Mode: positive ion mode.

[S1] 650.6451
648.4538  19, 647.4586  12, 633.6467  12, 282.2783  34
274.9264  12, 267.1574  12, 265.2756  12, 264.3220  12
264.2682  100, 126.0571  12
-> Cer 18:1;O2/24:0, C42H83NO3, [M+H]+; ceramide by its class-specific fragments. Double-bond positions are not determined. It comes off at 9.4 min.
Peaks: 264.2682: C18H34N+ | 282.2783: C18H36NO+

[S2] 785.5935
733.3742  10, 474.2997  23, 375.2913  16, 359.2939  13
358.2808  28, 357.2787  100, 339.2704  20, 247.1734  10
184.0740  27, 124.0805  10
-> The ion is C48H81O8+. Confidence 0.94. It comes off at 6.4 min.
Peaks: 184.0740: C9H12O4+• | 357.2787: C24H37O2+ | 359.2939: C24H39O2+ | 375.2913: C24H39O3+ | 474.2997: C28H42O6+•

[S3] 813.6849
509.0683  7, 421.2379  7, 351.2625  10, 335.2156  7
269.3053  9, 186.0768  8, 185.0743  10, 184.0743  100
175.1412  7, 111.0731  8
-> SM 42:2;O2, C47H93N2O6P, [M+H]+; sphingomyelin by its class-specific fragments. Only the total of carbons and double bonds is known. It comes off at 7.2 min.
Peaks: 184.0743: C5H15NO4P+ | 351.2625: C20H35N2O3+

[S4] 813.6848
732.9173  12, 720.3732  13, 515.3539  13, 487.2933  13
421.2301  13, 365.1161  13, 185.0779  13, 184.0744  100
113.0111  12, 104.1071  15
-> [M+H]+ of SM 42:2;O2, C47H93N2O6P (rule-based lipid annotation). Sum composition; the individual chains are not resolved. It comes off at 7.2 min.
Peaks: 104.1071: C5H14NO+ | 113.0111: C4H3NO3+• | 184.0744: C5H15NO4P+

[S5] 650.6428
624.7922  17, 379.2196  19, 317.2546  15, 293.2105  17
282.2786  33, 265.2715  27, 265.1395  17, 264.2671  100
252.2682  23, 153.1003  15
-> Cer 18:1;O2/24:0, C42H83NO3, [M+H]+; ceramide by its class-specific fragments. Double-bond positions are not determined. It comes off at 9.2 min.
Peaks: 252.2682: C17H34N+ | 264.2671: C18H34N+ | 282.2786: C18H36NO+

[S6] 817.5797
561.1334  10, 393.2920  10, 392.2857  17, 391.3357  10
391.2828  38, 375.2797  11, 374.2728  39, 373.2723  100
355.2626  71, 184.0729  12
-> The ion is C48H81O10+. Confidence 0.97. It comes off at 5.3 min.
Peaks: 184.0729: C9H12O4+• | 355.2626: C24H35O2+ | 373.2723: C24H37O3+ | 391.2828: C24H39O4+ | 391.3357: C29H43+

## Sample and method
Sample origin: Mus musculus
Mass spectrometer: maXis
This injection: health: healthy; sex: female; extract: ethanol-water (9:1); method: extraction ethanol-water (9:1); C18 positive ESI; genotype: specific pathogen free
Title: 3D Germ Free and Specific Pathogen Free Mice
